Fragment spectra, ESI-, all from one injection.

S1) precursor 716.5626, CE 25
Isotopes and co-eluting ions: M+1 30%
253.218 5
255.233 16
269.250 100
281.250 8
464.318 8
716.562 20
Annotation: Likely formula C40H80NO7P ([M-H]-, ion C40H79NO7P-). Likely class: Glycerophospholipids. Estimated probability 0.98. RT 12.8 min.
Peaks:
- 716.562 = C40H79NO7P- (precursor)
- 281.250 = C18H33O2-
- 269.250 = C17H33O2-
- 255.233 = C16H31O2-
- 253.218 = C16H29O2-

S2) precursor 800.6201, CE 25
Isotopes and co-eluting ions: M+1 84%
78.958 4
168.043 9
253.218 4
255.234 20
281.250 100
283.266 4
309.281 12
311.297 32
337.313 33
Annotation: Likely formula C45H88NO8P ([M-H]-, ion C45H87NO8P-). Likely class: Glycerophospholipids. Estimated probability 1.00. RT 12.8 min.
Peaks:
- 337.313 = C22H41O2-
- 311.297 = C20H39O2-
- 309.281 = C20H37O2-
- 281.250 = C18H33O2-
- 255.234 = C16H31O2-
- 253.218 = C16H29O2-
- 168.043 = C4H11NO4P-

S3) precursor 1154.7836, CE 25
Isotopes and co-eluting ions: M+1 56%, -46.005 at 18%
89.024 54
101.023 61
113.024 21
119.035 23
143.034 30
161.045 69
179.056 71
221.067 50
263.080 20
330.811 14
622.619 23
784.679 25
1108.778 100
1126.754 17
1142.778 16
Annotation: Ion formula C59H112NO20-; adduct and structure open. Likely class: Sphingolipids. Estimated probability 0.98. RT 12.8 min.
Peaks:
- 1108.778 = C58H110NO18- loss of CH2O2
- 263.080 = C13H13NO5-•
- 221.067 = C8H13O7-
- 179.056 = C6H11O6-
- 119.035 = C4H7O4-
- 113.024 = C5H5O3-
- 89.024 = C3H5O3-

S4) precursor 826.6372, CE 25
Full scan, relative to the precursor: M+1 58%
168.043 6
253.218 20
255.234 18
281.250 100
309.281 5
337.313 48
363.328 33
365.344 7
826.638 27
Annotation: Ion formula C47H89NO8P-; adduct and structure open. Likely class: Glycerophospholipids. Estimated probability 1.00. RT 12.8 min.
Peaks:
- 826.638 = C47H89NO8P- (precursor)
- 365.344 = C24H45O2-
- 363.328 = C24H43O2-
- 337.313 = C22H41O2-
- 309.281 = C20H37O2-
- 281.250 = C18H33O2-
- 255.234 = C16H31O2-
- 253.218 = C16H29O2-
- 168.043 = C4H11NO4P-

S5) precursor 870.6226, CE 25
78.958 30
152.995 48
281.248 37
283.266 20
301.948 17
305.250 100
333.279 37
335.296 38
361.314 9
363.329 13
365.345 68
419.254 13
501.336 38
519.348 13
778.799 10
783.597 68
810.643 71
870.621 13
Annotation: Likely formula C48H90NO10P ([M-H]-, ion C48H89NO10P-). Likely class: Glycerophospholipids. Estimated probability 0.98. RT 12.9 min.
Peaks:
- 870.621 = C48H89NO10P- (precursor)
- 519.348 = C27H52O7P-
- 501.336 = C27H50O6P-
- 363.329 = C24H43O2-
- 335.296 = C22H39O2-
- 305.250 = C20H33O2-
- 283.266 = C18H35O2-
- 152.995 = C3H6O5P-

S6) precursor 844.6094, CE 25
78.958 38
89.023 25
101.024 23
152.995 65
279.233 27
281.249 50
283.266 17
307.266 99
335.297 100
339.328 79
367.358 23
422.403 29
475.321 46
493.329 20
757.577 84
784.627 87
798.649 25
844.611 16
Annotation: Ion formula C46H87NO10P-; adduct and structure open. Likely class: Glycerophospholipids. Estimated probability 1.00. RT 12.9 min.
Peaks:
- 844.611 = C46H87NO10P- (precursor)
- 757.577 = C43H82O8P- loss of C3H5NO2
- 475.321 = C25H48O6P-
- 339.328 = C22H43O2-
- 335.297 = C22H39O2-
- 307.266 = C20H35O2-
- 283.266 = C18H35O2-
- 281.249 = C18H33O2-
- 279.233 = C18H31O2-
- 152.995 = C3H6O5P-
- 101.024 = C4H5O3-

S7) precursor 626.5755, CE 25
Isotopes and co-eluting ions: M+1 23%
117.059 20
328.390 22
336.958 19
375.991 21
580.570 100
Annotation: Ion formula C38H76NO5-; adduct and structure open. Likely class: Sphingolipids. Estimated probability 0.94. RT 12.9 min.
Peaks:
- 580.570 = C37H74NO3- loss of CH2O2
- 117.059 = C8H7N-•

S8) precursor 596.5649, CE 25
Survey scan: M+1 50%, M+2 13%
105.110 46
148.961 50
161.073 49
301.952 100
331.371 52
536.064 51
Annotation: Unassigned. RT 12.9 min.

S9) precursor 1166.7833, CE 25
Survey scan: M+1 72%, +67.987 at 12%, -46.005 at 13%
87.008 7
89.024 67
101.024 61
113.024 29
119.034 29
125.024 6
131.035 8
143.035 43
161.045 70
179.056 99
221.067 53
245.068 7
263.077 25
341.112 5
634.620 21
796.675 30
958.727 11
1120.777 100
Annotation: Ion formula C60H112NO20-; adduct and structure open. Likely class: Sphingolipids. Estimated probability 0.99. RT 13.0 min.
Peaks:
- 1120.777 = C59H110NO18- loss of CH2O2
- 263.077 = C10H15O8-
- 245.068 = C10H13O7-
- 221.067 = C8H13O7-
- 179.056 = C6H11O6-
- 161.045 = C6H9O5-
- 143.035 = C6H7O4-
- 131.035 = C5H7O4-
- 125.024 = C6H5O3-
- 119.034 = C4H7O4-
- 87.008 = C3H3O3-

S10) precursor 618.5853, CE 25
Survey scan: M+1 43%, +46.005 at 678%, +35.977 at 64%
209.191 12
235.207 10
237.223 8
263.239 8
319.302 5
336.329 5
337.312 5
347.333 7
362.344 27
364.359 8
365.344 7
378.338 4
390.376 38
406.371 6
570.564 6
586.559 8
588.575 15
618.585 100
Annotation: Ion formula C40H76NO3-; adduct and structure open. Likely class: Sphingolipids. Estimated probability 1.00. RT 13.0 min.
Peaks:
- 618.585 = C40H76NO3- (precursor)
- 588.575 = C39H74NO2- loss of CH2O
- 586.559 = C39H72NO2- loss of CH4O
- 570.564 = C39H72NO- loss of CH4O2
- 406.371 = C26H48NO2-
- 390.376 = C26H48NO-
- 378.338 = C24H44NO2-
- 365.344 = C24H45O2-
- 364.359 = C24H46NO-
- 362.344 = C24H44NO-
- 347.333 = C24H43O-
- 337.312 = C22H41O2-
- 336.329 = C22H42NO-
- 319.302 = C22H39O-
- 263.239 = C18H31O-
- 237.223 = C16H29O-
- 235.207 = C16H27O-
- 209.191 = C14H25O-

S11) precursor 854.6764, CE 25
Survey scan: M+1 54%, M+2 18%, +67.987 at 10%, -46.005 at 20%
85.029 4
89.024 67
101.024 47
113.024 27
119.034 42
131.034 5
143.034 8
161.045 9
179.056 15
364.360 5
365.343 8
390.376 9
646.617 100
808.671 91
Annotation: Ion formula C49H92NO10-; adduct and structure open. Estimated probability 0.99. RT 13.0 min.
Peaks:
- 808.671 = C48H90NO8- loss of CH2O2
- 646.617 = C42H80NO3-
- 390.376 = C26H48NO-
- 365.343 = C24H45O2-
- 364.360 = C24H46NO-
- 179.056 = C6H11O6-
- 161.045 = C6H9O5-
- 131.034 = C5H7O4-

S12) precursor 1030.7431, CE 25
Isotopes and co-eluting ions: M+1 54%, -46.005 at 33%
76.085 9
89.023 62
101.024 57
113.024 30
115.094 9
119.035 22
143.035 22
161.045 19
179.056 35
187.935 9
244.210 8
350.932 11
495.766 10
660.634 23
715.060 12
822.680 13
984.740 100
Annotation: Ion formula C56H104NO15-; adduct and structure open. Likely class: Sphingolipids. Estimated probability 0.92. RT 13.1 min.
Peaks:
- 984.740 = C55H102NO13- loss of CH2O2
- 660.634 = C43H82NO3-
- 179.056 = C6H11O6-
- 161.045 = C6H9O5-
- 143.035 = C6H7O4-
- 119.035 = C4H7O4-
- 113.024 = C5H5O3-

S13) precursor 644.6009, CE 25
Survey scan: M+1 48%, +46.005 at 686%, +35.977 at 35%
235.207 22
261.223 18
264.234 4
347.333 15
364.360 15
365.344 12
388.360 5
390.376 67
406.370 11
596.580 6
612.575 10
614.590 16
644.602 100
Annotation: Ion formula C42H78NO3-; adduct and structure open. Estimated probability 1.00. RT 13.1 min.
Peaks:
- 644.602 = C42H78NO3- (precursor)
- 614.590 = C41H76NO2- loss of CH2O
- 612.575 = C41H74NO2- loss of CH4O
- 596.580 = C41H74NO- loss of CH4O2
- 406.370 = C26H48NO2-
- 390.376 = C26H48NO-
- 388.360 = C26H46NO-
- 365.344 = C24H45O2-
- 364.360 = C24H46NO-
- 347.333 = C24H43O-
- 264.234 = C17H30NO-
- 261.223 = C18H29O-
- 235.207 = C16H27O-

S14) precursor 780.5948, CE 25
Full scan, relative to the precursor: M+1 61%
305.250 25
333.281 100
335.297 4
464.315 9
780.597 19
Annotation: Likely formula C45H84NO7P ([M-H]-, ion C45H83NO7P-). Likely class: Glycerophospholipids. Estimated probability 0.97. RT 13.2 min.
Peaks:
- 780.597 = C45H83NO7P- (precursor)
- 464.315 = C23H47NO6P-
- 335.297 = C22H39O2-
- 333.281 = C22H37O2-
- 305.250 = C20H33O2-

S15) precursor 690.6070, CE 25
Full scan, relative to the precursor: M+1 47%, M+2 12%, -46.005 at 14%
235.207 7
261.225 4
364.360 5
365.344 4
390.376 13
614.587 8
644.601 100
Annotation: Ion formula C43H80NO5-; adduct and structure open. Estimated probability 1.00. RT 13.2 min.
Peaks:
- 644.601 = C42H78NO3- loss of CH2O2
- 390.376 = C26H48NO-
- 365.344 = C24H45O2-
- 364.360 = C24H46NO-
- 235.207 = C16H27O-

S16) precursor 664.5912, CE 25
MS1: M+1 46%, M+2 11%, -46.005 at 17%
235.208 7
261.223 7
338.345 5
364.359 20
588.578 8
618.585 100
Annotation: Ion formula C41H78NO5-; adduct and structure open. Likely class: Fatty Acyls. Estimated probability 1.00. RT 13.2 min.
Peaks:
- 618.585 = C40H76NO3- loss of CH2O2
- 364.359 = C24H46NO-
- 338.345 = C22H44NO-
- 261.223 = C18H29O-
- 235.208 = C16H27O-

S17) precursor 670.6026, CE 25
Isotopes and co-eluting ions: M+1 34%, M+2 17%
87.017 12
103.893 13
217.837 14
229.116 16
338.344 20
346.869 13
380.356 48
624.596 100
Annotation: Ion formula C40H80NO6-; adduct and structure open. Likely class: Sphingolipids. Estimated probability 1.00. RT 13.2 min.
Peaks:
- 624.596 = C39H78NO4- loss of CH2O2
- 380.356 = C24H46NO2-
- 338.344 = C22H44NO-

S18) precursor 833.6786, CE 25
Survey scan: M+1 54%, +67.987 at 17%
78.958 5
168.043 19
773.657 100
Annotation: Lipid SM 40:0;O2 (C45H93N2O6P, [M+HCOO]-); chains and positions are not fixed. Estimated probability 0.98. RT 13.2 min.
Peaks:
- 773.657 = C44H90N2O6P- loss of C2H4O2
- 168.043 = C4H11NO4P-

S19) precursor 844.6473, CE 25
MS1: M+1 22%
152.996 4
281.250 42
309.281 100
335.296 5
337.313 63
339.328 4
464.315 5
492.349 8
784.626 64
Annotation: Likely formula C46H90NO7P ([M+HCOO]-, ion C47H91NO9P-). Likely class: Glycerophospholipids. Estimated probability 0.94. RT 13.2 min.
Peaks:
- 784.626 = C45H87NO7P- loss of C2H4O2
- 492.349 = C25H51NO6P-
- 464.315 = C23H47NO6P-
- 339.328 = C22H43O2-
- 337.313 = C22H41O2-
- 335.296 = C22H39O2-
- 309.281 = C20H37O2-
- 281.250 = C18H33O2-
- 152.996 = C3H6O5P-

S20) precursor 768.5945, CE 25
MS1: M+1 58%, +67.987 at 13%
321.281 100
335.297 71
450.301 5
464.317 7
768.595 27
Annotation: Likely formula C44H84NO7P ([M-H]-, ion C44H83NO7P-). Likely class: Glycerophospholipids. Estimated probability 0.98. RT 13.3 min.
Peaks:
- 768.595 = C44H83NO7P- (precursor)
- 464.317 = C23H47NO6P-
- 450.301 = C22H45NO6P-
- 335.297 = C22H39O2-
- 321.281 = C21H37O2-

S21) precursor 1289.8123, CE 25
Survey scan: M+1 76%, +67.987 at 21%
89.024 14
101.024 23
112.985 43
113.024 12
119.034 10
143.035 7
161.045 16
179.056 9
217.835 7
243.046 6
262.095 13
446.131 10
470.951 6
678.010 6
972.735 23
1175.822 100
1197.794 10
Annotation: Ion formula C64H118N2NaO22-; adduct and structure open. Another ion of the same compound would help confirm this. Estimated probability 0.94. RT 13.3 min.
Peaks:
- 1175.822 = C62H115N2O18-
- 972.735 = C52H103NNaO13-
- 470.951 = C7H7N2O22-
- 446.131 = C18H24NO12-
- 262.095 = C10H16NO7-
- 143.035 = C6H7O4-
- 113.024 = C5H5O3-
- 89.024 = C3H5O3-

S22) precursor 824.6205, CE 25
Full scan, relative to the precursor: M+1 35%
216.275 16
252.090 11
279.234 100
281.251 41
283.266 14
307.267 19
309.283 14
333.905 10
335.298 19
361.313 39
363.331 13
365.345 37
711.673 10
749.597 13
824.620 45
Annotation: Likely formula C47H88NO8P ([M-H]-, ion C47H87NO8P-). Likely class: Glycerophospholipids. Estimated probability 0.95. RT 13.4 min.
Peaks:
- 824.620 = C47H87NO8P- (precursor)
- 365.345 = C24H45O2-
- 361.313 = C24H41O2-
- 279.234 = C18H31O2-

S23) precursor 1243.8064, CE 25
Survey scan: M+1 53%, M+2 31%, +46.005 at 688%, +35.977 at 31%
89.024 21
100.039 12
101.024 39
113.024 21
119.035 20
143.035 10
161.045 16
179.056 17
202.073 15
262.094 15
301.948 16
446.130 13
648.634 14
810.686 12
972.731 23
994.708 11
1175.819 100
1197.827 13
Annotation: Ion formula C63H116N2NaO20-; adduct and structure open. Another ion of the same compound would help confirm this. Estimated probability 0.95. RT 13.4 min.
Peaks:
- 810.686 = C48H92NO8-
- 262.094 = C10H16NO7-
- 202.073 = C8H12NO5-
- 179.056 = C6H11O6-
- 161.045 = C6H9O5-
- 143.035 = C6H7O4-
- 119.035 = C4H7O4-
- 101.024 = C4H5O3-

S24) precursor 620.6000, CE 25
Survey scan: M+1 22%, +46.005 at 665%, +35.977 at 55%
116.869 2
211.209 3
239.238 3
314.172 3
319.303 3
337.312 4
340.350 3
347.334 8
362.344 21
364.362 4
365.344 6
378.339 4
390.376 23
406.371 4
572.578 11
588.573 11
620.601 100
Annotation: Likely formula C40H79NO3 ([M-H]-, ion C40H78NO3-). Likely class: Sphingolipids. Estimated probability 0.99. RT 13.4 min.
Peaks:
- 620.601 = C40H78NO3- (precursor)
- 588.573 = C39H74NO2- loss of CH4O
- 572.578 = C39H74NO- loss of CH4O2
- 406.371 = C26H48NO2-
- 390.376 = C26H48NO-
- 378.339 = C24H44NO2-
- 365.344 = C24H45O2-
- 362.344 = C24H44NO-
- 347.334 = C24H43O-
- 337.312 = C22H41O2-

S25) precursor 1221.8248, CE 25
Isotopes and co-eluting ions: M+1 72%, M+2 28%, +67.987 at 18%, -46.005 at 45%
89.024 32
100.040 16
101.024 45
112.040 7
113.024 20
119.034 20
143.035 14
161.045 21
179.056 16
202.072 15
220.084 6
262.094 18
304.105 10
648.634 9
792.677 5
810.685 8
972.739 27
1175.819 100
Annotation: Ion formula C63H117N2O20-; adduct and structure open. Likely class: Sphingolipids. Estimated probability 0.97. RT 13.4 min.
Peaks:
- 1175.819 = C62H115N2O18- loss of CH2O2
- 972.739 = C54H102NO13-
- 810.685 = C48H92NO8-
- 792.677 = C48H90NO7-
- 304.105 = C12H18NO8-
- 262.094 = C10H16NO7-
- 220.084 = C8H14NO6-
- 202.072 = C8H12NO5-
- 179.056 = C6H11O6-
- 143.035 = C6H7O4-
- 112.040 = C5H6NO2-
- 100.040 = C4H6NO2-

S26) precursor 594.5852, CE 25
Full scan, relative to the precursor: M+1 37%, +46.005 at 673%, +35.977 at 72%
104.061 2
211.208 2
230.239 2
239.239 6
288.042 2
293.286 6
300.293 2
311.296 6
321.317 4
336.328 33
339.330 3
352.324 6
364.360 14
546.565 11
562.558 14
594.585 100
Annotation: Ion formula C38H76NO3-; adduct and structure open. Likely class: Sphingolipids. Estimated probability 0.99. RT 13.4 min.
Peaks:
- 594.585 = C38H76NO3- (precursor)
- 562.558 = C37H72NO2- loss of CH4O
- 364.360 = C24H46NO-
- 352.324 = C22H42NO2-
- 336.328 = C22H42NO-
- 321.317 = C22H41O-
- 311.296 = C20H39O2-
- 300.293 = C18H38NO2-
- 293.286 = C20H37O-
- 239.239 = C16H31O-
- 211.208 = C14H27O-

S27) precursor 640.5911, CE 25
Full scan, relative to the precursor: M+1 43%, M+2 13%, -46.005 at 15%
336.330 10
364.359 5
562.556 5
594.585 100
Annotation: Ion formula C39H78NO5-; adduct and structure open. Likely class: Sphingolipids. Estimated probability 1.00. RT 13.4 min.
Peaks:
- 594.585 = C38H76NO3- loss of CH2O2
- 364.359 = C24H46NO-

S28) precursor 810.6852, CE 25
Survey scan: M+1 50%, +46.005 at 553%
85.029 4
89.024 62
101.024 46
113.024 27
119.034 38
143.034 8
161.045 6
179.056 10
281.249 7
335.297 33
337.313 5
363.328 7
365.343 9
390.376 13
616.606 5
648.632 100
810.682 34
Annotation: Lipid HexCer 42:1;O2 (C48H93NO8, [M-H]-); chains and positions are not fixed. Estimated probability 0.91. RT 13.5 min.
Peaks:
- 810.682 = C48H92NO8- (precursor)
- 648.632 = C42H82NO3-
- 616.606 = C41H78NO2-
- 390.376 = C26H48NO-
- 365.343 = C24H45O2-
- 363.328 = C24H43O2-
- 337.313 = C22H41O2-
- 335.297 = C22H39O2-
- 281.249 = C18H33O2-
- 179.056 = C6H11O6-
- 161.045 = C6H9O5-
- 119.034 = C4H7O4-

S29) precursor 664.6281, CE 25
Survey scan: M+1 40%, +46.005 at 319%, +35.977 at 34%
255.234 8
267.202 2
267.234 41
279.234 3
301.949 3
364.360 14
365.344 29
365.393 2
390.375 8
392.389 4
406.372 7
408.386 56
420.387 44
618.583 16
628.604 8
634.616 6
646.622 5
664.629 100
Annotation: Ion formula C42H82NO4-; adduct and structure open. Likely class: Sphingolipids. Estimated probability 0.97. RT 13.5 min.
Peaks:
- 664.629 = C42H82NO4- (precursor)
- 634.616 = C41H80NO3- loss of CH2O
- 420.387 = C27H50NO2-
- 408.386 = C26H50NO2-
- 406.372 = C26H48NO2-
- 390.375 = C26H48NO-
- 365.344 = C24H45O2-
- 364.360 = C24H46NO-
- 279.234 = C18H31O2-
- 267.234 = C17H31O2-
- 255.234 = C16H31O2-

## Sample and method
Organism or sample type: Homo sapiens
Instrument: ABI Sciex 6600 TripleTOF
Strain: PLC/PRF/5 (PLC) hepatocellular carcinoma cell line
Material: Cultured cells
Genotype: circLARP2 knockout
This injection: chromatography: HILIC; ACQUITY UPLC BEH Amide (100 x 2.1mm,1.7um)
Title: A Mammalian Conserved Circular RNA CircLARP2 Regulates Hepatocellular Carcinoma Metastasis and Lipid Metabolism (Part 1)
